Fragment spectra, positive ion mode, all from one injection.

{"SpectrumId": "F1", "Z": "1+", "Pepmass": 228.1959, "Mz": [193.1587,175.1482,147.1169,133.1012,119.0856,109.1012,97.1012,95.0855,83.0857,81.0701], "h": [31,73,13,23,19,66,28,100,39,40], "annotation": ["C13H21O+ (H2O + NH3 lost)","C13H19+ (2 H2O + NH3 lost)","C11H15+ (C2H11NO2 lost)","C10H13+ (C3H13NO2 lost)","C9H11+","C8H13+","C7H13+","C7H11+","C6H11+","C6H9+"]}
The ion is C13H26NO2+. Class: Fatty Acyls. RT = 585 s

{"SpectrumId": "F2", "Z": "1+", "Pepmass": 301.1799, "Mz": [301.1789,284.1229,283.1686,269.0992,265.1578,255.0831,241.1579,241.1224,227.1067,221.0590], "h": [80,11,100,22,15,10,10,52,9,29], "annotation": ["precursor","","C19H23O2+ (H2O lost)","","C19H21O+ (2 H2O lost)","","C17H21O+ (C2H4O2 lost)","C16H17O2+ (C3H8O lost)","C15H15O2+ (C4H10O lost)",""]}
The ion is C19H25O3+. RT = 587 s

{"SpectrumId": "F3", "Z": "1+", "Pepmass": 175.1481, "Mz": [175.1482,151.9408,147.1169,133.1012,119.0856,105.0699,95.0855,93.0699,91.0543,81.0701], "h": [100,15,17,30,30,15,9,13,13,11], "annotation": ["precursor","","C11H15+ (C2H4 lost)","C10H13+ (C3H6 lost)","C9H11+ (C4H8 lost)","C8H9+ (C5H10 lost)","C7H11+ (C6H8 lost)","C7H9+ (C6H10 lost)","C7H7+ (C6H12 lost)","C6H9+ (C7H10 lost)"]}
The ion is C13H19+. RT = 588 s
